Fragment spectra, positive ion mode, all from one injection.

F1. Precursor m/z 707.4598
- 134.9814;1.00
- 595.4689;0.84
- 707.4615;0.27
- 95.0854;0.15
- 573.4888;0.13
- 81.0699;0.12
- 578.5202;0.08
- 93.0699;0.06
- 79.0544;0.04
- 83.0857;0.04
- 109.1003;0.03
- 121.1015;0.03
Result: C38H69NaO8P+; most likely C38H69O8P as [M+Na]+. No structure assigned. Class: Glycerophospholipids. Eluted at 6.5 min.
Peak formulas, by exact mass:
  79.0544: C6H7+
  81.0699: C6H9+
  93.0699: C7H9+
  95.0854: C7H11+
  134.9814: CH5NaO4P+
  573.4888: C37H65O4+
  707.4615: C38H69NaO8P+ (precursor)
Chance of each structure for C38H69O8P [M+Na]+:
  CCC=CCC=CCC=CCCCCCCCC(=O)OC(COC(=O)CCCCCCCCCCCCCCC)COP(=O)(O)OC 0.30
  CCC=CCC=CCC=CCCCCCCCC(=O)OCC(COP(=O)(O)OC)OC(=O)CCCCCCCCCCCCCCC (in silico) 0.04
  CCCCC=CCC=CCCCCCCCC(=O)OC(COC(=O)CCCCCCCC=CCCCCCCC)COP(=O)(O)OC 0.03
  something else 0.63

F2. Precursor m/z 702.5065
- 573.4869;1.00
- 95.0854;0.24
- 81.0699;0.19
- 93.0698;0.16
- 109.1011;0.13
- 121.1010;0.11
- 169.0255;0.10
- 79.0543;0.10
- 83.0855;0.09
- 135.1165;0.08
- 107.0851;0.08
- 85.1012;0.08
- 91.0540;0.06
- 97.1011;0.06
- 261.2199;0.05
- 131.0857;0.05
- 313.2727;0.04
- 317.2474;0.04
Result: Composition C38H73NO8P+; not identified further. Eluted at 6.3 min.
Peak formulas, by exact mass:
  79.0543: C6H7+
  81.0699: C6H9+
  83.0855: C6H11+
  85.1012: C6H13+
  91.0540: C7H7+
  93.0698: C7H9+
  95.0854: C7H11+
  97.1011: C7H13+
  107.0851: C8H11+
  109.1011: C8H13+
  121.1010: C9H13+
  131.0857: C10H11+
  135.1165: C10H15+
  169.0255: C4H10O5P+
  261.2199: C18H29O+
  313.2727: C19H37O3+
  317.2474: C21H33O2+
  573.4869: C37H65O4+

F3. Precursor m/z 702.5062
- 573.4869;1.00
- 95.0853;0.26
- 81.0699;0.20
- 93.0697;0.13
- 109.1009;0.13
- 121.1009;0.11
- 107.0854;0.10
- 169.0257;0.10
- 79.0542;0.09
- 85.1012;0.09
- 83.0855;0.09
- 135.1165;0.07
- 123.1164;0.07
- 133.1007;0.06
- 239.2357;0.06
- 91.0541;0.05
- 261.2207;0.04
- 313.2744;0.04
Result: Composition C38H73NO8P+; not identified further. Eluted at 6.2 min.
Peak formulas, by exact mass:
  79.0542: C6H7+
  81.0699: C6H9+
  83.0855: C6H11+
  85.1012: C6H13+
  91.0541: C7H7+
  93.0697: C7H9+
  95.0853: C7H11+
  107.0854: C8H11+
  109.1009: C8H13+
  121.1009: C9H13+
  123.1164: C9H15+
  133.1007: C10H13+
  135.1165: C10H15+
  169.0257: C4H10O5P+
  239.2357: C16H31O+
  261.2207: C18H29O+
  313.2744: C19H37O3+
  573.4869: C37H65O4+

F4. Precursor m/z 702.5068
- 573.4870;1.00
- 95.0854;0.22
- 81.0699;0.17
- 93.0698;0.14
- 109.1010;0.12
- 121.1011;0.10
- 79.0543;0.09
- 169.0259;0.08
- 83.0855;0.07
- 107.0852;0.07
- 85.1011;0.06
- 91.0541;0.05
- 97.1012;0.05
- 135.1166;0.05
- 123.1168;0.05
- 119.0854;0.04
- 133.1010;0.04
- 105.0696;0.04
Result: Composition C38H73NO8P+; not identified further. Eluted at 5.9 min.
Peak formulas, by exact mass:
  79.0543: C6H7+
  81.0699: C6H9+
  83.0855: C6H11+
  85.1011: C6H13+
  91.0541: C7H7+
  93.0698: C7H9+
  95.0854: C7H11+
  97.1012: C7H13+
  107.0852: C8H11+
  109.1010: C8H13+
  119.0854: C9H11+
  121.1011: C9H13+
  123.1168: C9H15+
  135.1166: C10H15+
  169.0259: C4H10O5P+
  573.4870: C37H65O4+

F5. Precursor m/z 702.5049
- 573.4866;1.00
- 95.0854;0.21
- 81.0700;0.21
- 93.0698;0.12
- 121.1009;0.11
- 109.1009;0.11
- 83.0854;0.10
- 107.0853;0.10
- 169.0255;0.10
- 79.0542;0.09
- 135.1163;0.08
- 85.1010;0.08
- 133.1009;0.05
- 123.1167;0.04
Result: Composition C38H73NO8P+; not identified further. Class: Glycerophospholipids. Eluted at 6.1 min.
Peak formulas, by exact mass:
  79.0542: C6H7+
  81.0700: C6H9+
  83.0854: C6H11+
  85.1010: C6H13+
  93.0698: C7H9+
  95.0854: C7H11+
  107.0853: C8H11+
  109.1009: C8H13+
  121.1009: C9H13+
  133.1009: C10H13+
  135.1163: C10H15+
  169.0255: C4H10O5P+
  573.4866: C37H65O4+

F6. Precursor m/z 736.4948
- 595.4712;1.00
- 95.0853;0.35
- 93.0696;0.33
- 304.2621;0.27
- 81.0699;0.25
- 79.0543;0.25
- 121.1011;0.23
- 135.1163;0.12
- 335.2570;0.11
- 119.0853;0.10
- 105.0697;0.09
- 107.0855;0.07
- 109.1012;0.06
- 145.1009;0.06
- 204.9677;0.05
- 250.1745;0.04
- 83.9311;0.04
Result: C41H71NO8P+; most likely C41H70NO8P as [M+H]+. No structure assigned. Eluted at 6.2 min.
Peak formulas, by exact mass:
  79.0543: C6H7+
  81.0699: C6H9+
  93.0696: C7H9+
  95.0853: C7H11+
  105.0697: C8H9+
  107.0855: C8H11+
  109.1012: C8H13+
  119.0853: C9H11+
  121.1011: C9H13+
  135.1163: C10H15+
  145.1009: C11H13+
  304.2621: C20H34NO+
  335.2570: C21H35O3+
  595.4712: C39H63O4+

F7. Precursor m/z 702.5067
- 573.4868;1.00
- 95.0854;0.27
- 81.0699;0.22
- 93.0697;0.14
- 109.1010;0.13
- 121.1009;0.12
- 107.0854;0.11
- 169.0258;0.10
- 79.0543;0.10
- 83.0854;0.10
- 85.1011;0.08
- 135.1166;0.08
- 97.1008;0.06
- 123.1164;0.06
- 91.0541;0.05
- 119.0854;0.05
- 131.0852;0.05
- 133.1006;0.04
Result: Composition C38H73NO8P+; not identified further. Eluted at 6.5 min.
Peak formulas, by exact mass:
  79.0543: C6H7+
  81.0699: C6H9+
  83.0854: C6H11+
  85.1011: C6H13+
  91.0541: C7H7+
  93.0697: C7H9+
  95.0854: C7H11+
  97.1008: C7H13+
  107.0854: C8H11+
  109.1010: C8H13+
  119.0854: C9H11+
  121.1009: C9H13+
  123.1164: C9H15+
  131.0852: C10H11+
  133.1006: C10H13+
  135.1166: C10H15+
  169.0258: C4H10O5P+
  573.4868: C37H65O4+

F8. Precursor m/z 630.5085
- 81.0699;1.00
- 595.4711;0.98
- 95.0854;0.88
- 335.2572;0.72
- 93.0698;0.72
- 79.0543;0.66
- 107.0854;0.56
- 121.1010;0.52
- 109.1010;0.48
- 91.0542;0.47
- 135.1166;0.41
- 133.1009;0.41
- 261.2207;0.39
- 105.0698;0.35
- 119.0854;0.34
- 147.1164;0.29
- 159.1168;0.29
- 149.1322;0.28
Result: Head-group and chain ions give diacylglycerol: DG 18:3_18:3, C39H64O5, [M+NH4]+. Chain lengths come from the fragments; sn-positions and double-bond positions are open. Eluted at 6.5 min.
Peak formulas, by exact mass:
  79.0543: C6H7+
  81.0699: C6H9+
  91.0542: C7H7+
  93.0698: C7H9+
  95.0854: C7H11+
  105.0698: C8H9+
  107.0854: C8H11+
  109.1010: C8H13+
  119.0854: C9H11+
  121.1010: C9H13+
  133.1009: C10H13+
  135.1166: C10H15+
  147.1164: C11H15+
  149.1322: C11H17+
  159.1168: C12H15+
  261.2207: C18H29O+
  335.2572: C21H35O3+
  595.4711: C39H63O4+ loss of H2O + NH3

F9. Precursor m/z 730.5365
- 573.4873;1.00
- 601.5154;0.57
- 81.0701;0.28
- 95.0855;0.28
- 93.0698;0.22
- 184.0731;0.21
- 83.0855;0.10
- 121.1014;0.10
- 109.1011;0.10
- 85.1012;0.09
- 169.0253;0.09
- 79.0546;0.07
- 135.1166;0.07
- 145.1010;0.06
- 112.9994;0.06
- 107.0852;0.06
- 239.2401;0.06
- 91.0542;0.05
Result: Composition C40H77NO8P+; not identified further. Eluted at 6.1 min.
Peak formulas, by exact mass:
  79.0546: C6H7+
  81.0701: C6H9+
  83.0855: C6H11+
  85.1012: C6H13+
  91.0542: C7H7+
  93.0698: C7H9+
  95.0855: C7H11+
  107.0852: C8H11+
  109.1011: C8H13+
  112.9994: CH6O4P+
  121.1014: C9H13+
  135.1166: C10H15+
  145.1010: C11H13+
  169.0253: C4H10O5P+
  184.0731: C5H15NO4P+
  573.4873: C37H65O4+
  601.5154: C39H69O4+

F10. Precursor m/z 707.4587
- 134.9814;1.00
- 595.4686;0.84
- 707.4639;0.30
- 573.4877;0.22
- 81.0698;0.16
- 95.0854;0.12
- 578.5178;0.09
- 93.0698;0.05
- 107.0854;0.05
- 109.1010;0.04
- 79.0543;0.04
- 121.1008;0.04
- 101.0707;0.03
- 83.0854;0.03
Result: C38H69NaO8P+; most likely C38H69O8P as [M+Na]+. No structure assigned. Eluted at 6.6 min.
Peak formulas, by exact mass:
  79.0543: C6H7+
  81.0698: C6H9+
  93.0698: C7H9+
  95.0854: C7H11+
  107.0854: C8H11+
  109.1010: C8H13+
  134.9814: CH5NaO4P+
  573.4877: C37H65O4+
  707.4639: C38H69NaO8P+ (precursor)
Chance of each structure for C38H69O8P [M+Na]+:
  CCC=CCC=CCC=CCCCCCCCC(=O)OC(COC(=O)CCCCCCCCCCCCCCC)COP(=O)(O)OC 0.30
  CCC=CCC=CCC=CCCCCCCCC(=O)OCC(COP(=O)(O)OC)OC(=O)CCCCCCCCCCCCCCC (in silico) 0.04
  CCCCC=CCC=CCCCCCCCC(=O)OC(COC(=O)CCCCCCCC=CCCCCCCC)COP(=O)(O)OC 0.03
  something else 0.63

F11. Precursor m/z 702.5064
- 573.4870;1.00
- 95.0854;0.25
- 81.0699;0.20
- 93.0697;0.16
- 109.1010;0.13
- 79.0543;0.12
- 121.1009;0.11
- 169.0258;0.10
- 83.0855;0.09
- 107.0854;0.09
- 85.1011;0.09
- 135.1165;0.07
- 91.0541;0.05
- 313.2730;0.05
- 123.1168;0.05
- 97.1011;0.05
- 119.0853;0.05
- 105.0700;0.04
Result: Composition C38H73NO8P+; not identified further. Eluted at 6.4 min.
Peak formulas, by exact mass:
  79.0543: C6H7+
  81.0699: C6H9+
  83.0855: C6H11+
  85.1011: C6H13+
  91.0541: C7H7+
  93.0697: C7H9+
  95.0854: C7H11+
  97.1011: C7H13+
  105.0700: C8H9+
  107.0854: C8H11+
  109.1010: C8H13+
  119.0853: C9H11+
  121.1009: C9H13+
  123.1168: C9H15+
  135.1165: C10H15+
  169.0258: C4H10O5P+
  313.2730: C19H37O3+
  573.4870: C37H65O4+

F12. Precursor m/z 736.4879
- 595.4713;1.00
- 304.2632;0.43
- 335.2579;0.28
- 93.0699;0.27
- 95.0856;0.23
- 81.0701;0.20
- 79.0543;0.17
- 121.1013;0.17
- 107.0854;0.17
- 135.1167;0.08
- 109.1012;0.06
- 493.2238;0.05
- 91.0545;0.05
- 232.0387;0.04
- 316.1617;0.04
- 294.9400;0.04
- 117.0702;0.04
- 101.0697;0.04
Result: Lipid: PE 36:6 (C41H70NO8P, [M+H]+). Eluted at 6.1 min.
Peak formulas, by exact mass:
  79.0543: C6H7+
  81.0701: C6H9+
  91.0545: C7H7+
  93.0699: C7H9+
  95.0856: C7H11+
  107.0854: C8H11+
  109.1012: C8H13+
  117.0702: C9H9+
  121.1013: C9H13+
  135.1167: C10H15+
  304.2632: C20H34NO+
  335.2579: C21H35O3+
  595.4713: C39H63O4+

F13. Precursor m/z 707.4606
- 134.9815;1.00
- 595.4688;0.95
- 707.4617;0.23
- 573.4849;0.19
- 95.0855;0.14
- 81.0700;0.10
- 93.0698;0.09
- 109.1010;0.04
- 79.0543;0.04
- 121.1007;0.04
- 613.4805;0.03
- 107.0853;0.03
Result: C38H69NaO8P+; most likely C38H69O8P as [M+Na]+. No structure assigned. Eluted at 6.8 min.
Peak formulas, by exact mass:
  81.0700: C6H9+
  93.0698: C7H9+
  95.0855: C7H11+
  109.1010: C8H13+
  134.9815: CH5NaO4P+
  707.4617: C38H69NaO8P+ (precursor)
Chance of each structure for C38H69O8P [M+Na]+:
  CCC=CCC=CCC=CCCCCCCCC(=O)OC(COC(=O)CCCCCCCCCCCCCCC)COP(=O)(O)OC 0.30
  CCC=CCC=CCC=CCCCCCCCC(=O)OCC(COP(=O)(O)OC)OC(=O)CCCCCCCCCCCCCCC (in silico) 0.04
  CCCCC=CCC=CCCCCCCCC(=O)OC(COC(=O)CCCCCCCC=CCCCCCCC)COP(=O)(O)OC 0.03
  something else 0.63

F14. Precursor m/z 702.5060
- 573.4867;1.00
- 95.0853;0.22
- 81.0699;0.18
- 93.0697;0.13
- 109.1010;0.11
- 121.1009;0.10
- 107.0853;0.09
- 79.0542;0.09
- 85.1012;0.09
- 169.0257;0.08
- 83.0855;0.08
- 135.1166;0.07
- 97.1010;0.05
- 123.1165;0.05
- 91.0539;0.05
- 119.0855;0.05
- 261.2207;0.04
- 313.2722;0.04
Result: Composition C38H73NO8P+; not identified further. Eluted at 6.7 min.
Peak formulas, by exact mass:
  79.0542: C6H7+
  81.0699: C6H9+
  83.0855: C6H11+
  85.1012: C6H13+
  91.0539: C7H7+
  93.0697: C7H9+
  95.0853: C7H11+
  97.1010: C7H13+
  107.0853: C8H11+
  109.1010: C8H13+
  119.0855: C9H11+
  121.1009: C9H13+
  123.1165: C9H15+
  135.1166: C10H15+
  169.0257: C4H10O5P+
  573.4867: C37H65O4+

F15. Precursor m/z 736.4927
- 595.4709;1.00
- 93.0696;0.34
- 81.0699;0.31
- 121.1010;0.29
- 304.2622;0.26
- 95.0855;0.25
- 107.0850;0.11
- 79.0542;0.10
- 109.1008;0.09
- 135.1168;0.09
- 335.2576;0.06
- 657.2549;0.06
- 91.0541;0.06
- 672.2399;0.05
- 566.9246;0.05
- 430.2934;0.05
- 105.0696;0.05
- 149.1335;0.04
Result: Level 3: PE 36:6 | C41H70NO8P | [M+H]+. Eluted at 6.2 min.
Peak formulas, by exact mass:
  79.0542: C6H7+
  81.0699: C6H9+
  91.0541: C7H7+
  93.0696: C7H9+
  95.0855: C7H11+
  105.0696: C8H9+
  107.0850: C8H11+
  109.1008: C8H13+
  121.1010: C9H13+
  135.1168: C10H15+
  304.2622: C20H34NO+
  335.2576: C21H35O3+
  595.4709: C39H63O4+

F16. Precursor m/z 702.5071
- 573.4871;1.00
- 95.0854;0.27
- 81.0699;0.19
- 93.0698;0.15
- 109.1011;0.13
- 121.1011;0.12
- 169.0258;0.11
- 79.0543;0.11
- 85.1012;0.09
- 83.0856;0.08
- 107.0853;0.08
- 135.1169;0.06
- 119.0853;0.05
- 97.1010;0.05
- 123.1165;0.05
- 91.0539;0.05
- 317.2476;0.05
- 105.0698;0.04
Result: Composition C38H73NO8P+; not identified further. Eluted at 6.0 min.
Peak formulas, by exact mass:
  79.0543: C6H7+
  81.0699: C6H9+
  83.0856: C6H11+
  85.1012: C6H13+
  91.0539: C7H7+
  93.0698: C7H9+
  95.0854: C7H11+
  97.1010: C7H13+
  105.0698: C8H9+
  107.0853: C8H11+
  109.1011: C8H13+
  119.0853: C9H11+
  121.1011: C9H13+
  123.1165: C9H15+
  135.1169: C10H15+
  169.0258: C4H10O5P+
  317.2476: C21H33O2+
  573.4871: C37H65O4+

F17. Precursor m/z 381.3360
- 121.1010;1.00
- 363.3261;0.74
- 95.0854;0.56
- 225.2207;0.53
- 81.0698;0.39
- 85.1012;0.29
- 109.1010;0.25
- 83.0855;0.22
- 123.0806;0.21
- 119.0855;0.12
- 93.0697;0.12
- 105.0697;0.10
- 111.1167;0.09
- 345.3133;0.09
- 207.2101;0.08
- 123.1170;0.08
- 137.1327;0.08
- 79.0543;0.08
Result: Ion formula probably C24H45O3+. Eluted at 5.9 min.
Peak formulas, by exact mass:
  79.0543: C6H7+
  81.0698: C6H9+
  83.0855: C6H11+
  85.1012: C6H13+
  93.0697: C7H9+
  95.0854: C7H11+
  105.0697: C8H9+
  109.1010: C8H13+
  111.1167: C8H15+
  119.0855: C9H11+
  121.1010: C9H13+
  123.0806: C8H11O+
  123.1170: C9H15+
  137.1327: C10H17+
  207.2101: C15H27+
  225.2207: C15H29O+
  345.3133: C24H41O+ loss of 2 H2O
  363.3261: C24H43O2+ loss of H2O

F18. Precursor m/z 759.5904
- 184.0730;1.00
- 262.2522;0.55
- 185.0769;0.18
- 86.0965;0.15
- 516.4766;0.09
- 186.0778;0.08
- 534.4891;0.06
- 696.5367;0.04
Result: Unassigned. Eluted at 6.3 min.

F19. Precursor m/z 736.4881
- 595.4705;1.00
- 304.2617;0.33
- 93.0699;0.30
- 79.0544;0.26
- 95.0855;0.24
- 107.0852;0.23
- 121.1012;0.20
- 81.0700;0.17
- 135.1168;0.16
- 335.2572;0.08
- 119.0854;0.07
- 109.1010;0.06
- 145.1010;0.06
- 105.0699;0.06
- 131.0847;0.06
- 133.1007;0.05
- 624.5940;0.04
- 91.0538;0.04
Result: phosphatidylethanolamine; PE 36:6; C41H70NO8P; [M+H]+. Eluted at 6.2 min.
Peak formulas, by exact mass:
  79.0544: C6H7+
  81.0700: C6H9+
  93.0699: C7H9+
  95.0855: C7H11+
  105.0699: C8H9+
  107.0852: C8H11+
  109.1010: C8H13+
  119.0854: C9H11+
  121.1012: C9H13+
  131.0847: C10H11+
  133.1007: C10H13+
  135.1168: C10H15+
  145.1010: C11H13+
  304.2617: C20H34NO+
  335.2572: C21H35O3+
  595.4705: C39H63O4+

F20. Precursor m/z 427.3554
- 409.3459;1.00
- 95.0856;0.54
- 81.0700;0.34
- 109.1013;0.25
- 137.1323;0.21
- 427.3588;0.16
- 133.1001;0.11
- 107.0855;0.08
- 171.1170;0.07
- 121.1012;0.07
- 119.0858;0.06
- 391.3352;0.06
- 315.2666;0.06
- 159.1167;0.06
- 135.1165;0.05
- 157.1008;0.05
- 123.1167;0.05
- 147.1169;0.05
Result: Composition C29H47O2+; not identified further. Class: Steroids and steroid derivatives. Eluted at 5.9 min.
Peak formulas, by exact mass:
  81.0700: C6H9+
  95.0856: C7H11+
  107.0855: C8H11+
  109.1013: C8H13+
  119.0858: C9H11+
  121.1012: C9H13+
  123.1167: C9H15+
  133.1001: C10H13+
  135.1165: C10H15+
  137.1323: C10H17+
  147.1169: C11H15+
  157.1008: C12H13+
  159.1167: C12H15+
  171.1170: C13H15+
  315.2666: C22H35O+
  391.3352: C29H43+ loss of 2 H2O
  409.3459: C29H45O+ loss of H2O
  427.3588: C29H47O2+ (precursor)

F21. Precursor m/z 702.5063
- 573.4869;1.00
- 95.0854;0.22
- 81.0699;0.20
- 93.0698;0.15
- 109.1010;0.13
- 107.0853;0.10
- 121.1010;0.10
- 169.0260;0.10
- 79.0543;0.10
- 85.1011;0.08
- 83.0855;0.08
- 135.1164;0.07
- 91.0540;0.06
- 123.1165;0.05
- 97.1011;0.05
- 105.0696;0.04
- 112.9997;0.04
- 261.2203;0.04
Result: Composition C38H73NO8P+; not identified further. Class: Glycerophospholipids. Eluted at 6.8 min.
Peak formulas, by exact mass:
  79.0543: C6H7+
  81.0699: C6H9+
  83.0855: C6H11+
  85.1011: C6H13+
  91.0540: C7H7+
  93.0698: C7H9+
  95.0854: C7H11+
  97.1011: C7H13+
  105.0696: C8H9+
  107.0853: C8H11+
  109.1010: C8H13+
  112.9997: CH6O4P+
  121.1010: C9H13+
  123.1165: C9H15+
  135.1164: C10H15+
  169.0260: C4H10O5P+
  261.2203: C18H29O+
  573.4869: C37H65O4+

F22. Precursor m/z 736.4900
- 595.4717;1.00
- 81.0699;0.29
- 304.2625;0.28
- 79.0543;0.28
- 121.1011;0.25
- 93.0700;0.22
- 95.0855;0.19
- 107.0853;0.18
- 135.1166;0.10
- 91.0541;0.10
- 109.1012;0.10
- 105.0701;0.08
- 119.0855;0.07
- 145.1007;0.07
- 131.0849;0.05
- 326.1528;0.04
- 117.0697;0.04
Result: Lipid: PE 36:6 (C41H70NO8P, [M+H]+). Eluted at 6.2 min.
Peak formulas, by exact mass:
  79.0543: C6H7+
  81.0699: C6H9+
  91.0541: C7H7+
  93.0700: C7H9+
  95.0855: C7H11+
  105.0701: C8H9+
  107.0853: C8H11+
  109.1012: C8H13+
  117.0697: C9H9+
  119.0855: C9H11+
  121.1011: C9H13+
  131.0849: C10H11+
  135.1166: C10H15+
  145.1007: C11H13+
  304.2625: C20H34NO+
  595.4717: C39H63O4+

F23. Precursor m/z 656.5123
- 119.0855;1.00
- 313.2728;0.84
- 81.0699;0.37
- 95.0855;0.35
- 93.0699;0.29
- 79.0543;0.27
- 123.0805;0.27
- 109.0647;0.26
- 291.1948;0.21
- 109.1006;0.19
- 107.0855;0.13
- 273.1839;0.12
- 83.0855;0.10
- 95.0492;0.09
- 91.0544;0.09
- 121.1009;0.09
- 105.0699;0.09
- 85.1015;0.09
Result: C37H70NO8+; most likely C37H66O8 as [M+NH4]+. No structure assigned. Eluted at 6.0 min.
Peak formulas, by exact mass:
  79.0543: C6H7+
  81.0699: C6H9+
  83.0855: C6H11+
  85.1015: C6H13+
  91.0544: C7H7+
  93.0699: C7H9+
  95.0492: C6H7O+
  95.0855: C7H11+
  105.0699: C8H9+
  107.0855: C8H11+
  109.0647: C7H9O+
  109.1006: C8H13+
  119.0855: C9H11+
  121.1009: C9H13+
  123.0805: C8H11O+
  273.1839: C18H25O2+
  291.1948: C18H27O3+
  313.2728: C19H37O3+
Chance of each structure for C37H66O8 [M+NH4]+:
  CCCCCCCCCCCCCCCC(=O)OCC(O)COC(=O)CC=CCC1C(O)CC(O)C1C=CC(O)CCCCC 0.10
  CCCCCC(O)C=CC1C(O)CC(O)C1CC=CCC(=O)OCC(O)COC(=O)CCCCCCCCCCCCC(C)C 0.07
  Bullatalicin, CCCCCCCCCCC(O)C1CCC(C(O)CCC(O)C2CCC(CCCCCCCC(O)CC3=CC(C)OC3=O)O2)O1 0.05
  something else 0.78

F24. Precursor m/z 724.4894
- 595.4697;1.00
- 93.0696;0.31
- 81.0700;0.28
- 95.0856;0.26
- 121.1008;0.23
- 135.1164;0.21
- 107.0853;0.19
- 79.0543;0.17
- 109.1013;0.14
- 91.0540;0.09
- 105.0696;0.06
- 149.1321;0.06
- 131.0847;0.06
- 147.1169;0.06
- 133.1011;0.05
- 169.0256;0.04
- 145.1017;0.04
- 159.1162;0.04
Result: Composition C38H72NNaO8P+; not identified further. This ion alone may not settle the call. Eluted at 6.2 min.
Peak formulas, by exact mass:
  79.0543: C6H7+
  81.0700: C6H9+
  91.0540: C7H7+
  93.0696: C7H9+
  95.0856: C7H11+
  105.0696: C8H9+
  107.0853: C8H11+
  109.1013: C8H13+
  121.1008: C9H13+
  131.0847: C10H11+
  133.1011: C10H13+
  135.1164: C10H15+
  145.1017: C11H13+
  147.1169: C11H15+
  149.1321: C11H17+
  159.1162: C12H15+

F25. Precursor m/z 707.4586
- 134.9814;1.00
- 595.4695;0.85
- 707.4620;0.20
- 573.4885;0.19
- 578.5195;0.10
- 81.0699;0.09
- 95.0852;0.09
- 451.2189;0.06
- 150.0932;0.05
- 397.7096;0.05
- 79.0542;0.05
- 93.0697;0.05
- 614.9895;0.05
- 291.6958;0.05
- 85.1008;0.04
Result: C38H69NaO8P+; most likely C38H69O8P as [M+Na]+. No structure assigned. Eluted at 6.4 min.
Peak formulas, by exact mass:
  79.0542: C6H7+
  81.0699: C6H9+
  85.1008: C6H13+
  93.0697: C7H9+
  95.0852: C7H11+
  134.9814: CH5NaO4P+
  573.4885: C37H65O4+
  707.4620: C38H69NaO8P+ (precursor)
Chance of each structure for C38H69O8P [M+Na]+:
  CCC=CCC=CCC=CCCCCCCCC(=O)OC(COC(=O)CCCCCCCCCCCCCCC)COP(=O)(O)OC 0.30
  CCC=CCC=CCC=CCCCCCCCC(=O)OCC(COP(=O)(O)OC)OC(=O)CCCCCCCCCCCCCCC (in silico) 0.04
  CCCCC=CCC=CCCCCCCCC(=O)OC(COC(=O)CCCCCCCC=CCCCCCCC)COP(=O)(O)OC 0.03
  something else 0.63

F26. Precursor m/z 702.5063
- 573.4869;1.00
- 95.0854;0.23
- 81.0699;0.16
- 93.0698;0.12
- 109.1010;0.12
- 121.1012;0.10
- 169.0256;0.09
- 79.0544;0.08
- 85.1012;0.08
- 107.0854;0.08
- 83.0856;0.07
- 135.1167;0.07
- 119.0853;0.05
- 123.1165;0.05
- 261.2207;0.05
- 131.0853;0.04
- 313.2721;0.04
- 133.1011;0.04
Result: Composition C38H73NO8P+; not identified further. Class: Glycerophospholipids. Eluted at 6.7 min.
Peak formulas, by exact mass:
  79.0544: C6H7+
  81.0699: C6H9+
  83.0856: C6H11+
  85.1012: C6H13+
  93.0698: C7H9+
  95.0854: C7H11+
  107.0854: C8H11+
  109.1010: C8H13+
  119.0853: C9H11+
  121.1012: C9H13+
  123.1165: C9H15+
  131.0853: C10H11+
  135.1167: C10H15+
  169.0256: C4H10O5P+
  261.2207: C18H29O+
  573.4869: C37H65O4+

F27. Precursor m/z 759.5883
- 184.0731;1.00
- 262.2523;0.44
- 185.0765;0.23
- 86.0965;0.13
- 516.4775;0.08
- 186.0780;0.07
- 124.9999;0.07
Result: Not annotated. Eluted at 6.3 min.

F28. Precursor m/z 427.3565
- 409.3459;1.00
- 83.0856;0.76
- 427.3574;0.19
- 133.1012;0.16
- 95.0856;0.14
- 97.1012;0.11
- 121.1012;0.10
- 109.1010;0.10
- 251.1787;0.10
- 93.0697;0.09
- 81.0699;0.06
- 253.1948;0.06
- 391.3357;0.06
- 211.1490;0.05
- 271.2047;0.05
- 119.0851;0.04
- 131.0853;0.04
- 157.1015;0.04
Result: Composition C29H47O2+; not identified further. Eluted at 6.0 min.
Peak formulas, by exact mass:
  81.0699: C6H9+
  83.0856: C6H11+
  93.0697: C7H9+
  95.0856: C7H11+
  97.1012: C7H13+
  109.1010: C8H13+
  119.0851: C9H11+
  121.1012: C9H13+
  131.0853: C10H11+
  133.1012: C10H13+
  157.1015: C12H13+
  253.1948: C19H25+
  271.2047: C19H27O+
  391.3357: C29H43+ loss of 2 H2O
  409.3459: C29H45O+ loss of H2O
  427.3574: C29H47O2+ (precursor)

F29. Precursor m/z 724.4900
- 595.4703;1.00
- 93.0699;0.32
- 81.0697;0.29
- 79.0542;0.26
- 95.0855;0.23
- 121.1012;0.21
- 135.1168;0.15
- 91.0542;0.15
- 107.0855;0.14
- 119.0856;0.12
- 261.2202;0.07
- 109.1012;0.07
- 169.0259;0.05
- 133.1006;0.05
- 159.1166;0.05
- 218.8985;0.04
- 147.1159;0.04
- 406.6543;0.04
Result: Composition C38H72NNaO8P+; not identified further. This ion alone may not settle the call. Eluted at 6.1 min.
Peak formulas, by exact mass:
  79.0542: C6H7+
  81.0697: C6H9+
  91.0542: C7H7+
  93.0699: C7H9+
  95.0855: C7H11+
  107.0855: C8H11+
  109.1012: C8H13+
  119.0856: C9H11+
  121.1012: C9H13+
  133.1006: C10H13+
  135.1168: C10H15+
  147.1159: C11H15+
  159.1166: C12H15+
  261.2202: C18H29O+

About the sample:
Organism: Cucumis melo
Instrument: Q Exactive
Material: radicle section (root)
Time: 5 days after seed treatment
Treatment: Bacillus subtilis pks mutant
Root section: inicio
Extract: methanol
Data set: Roots metabolome analysis bacteria
Repository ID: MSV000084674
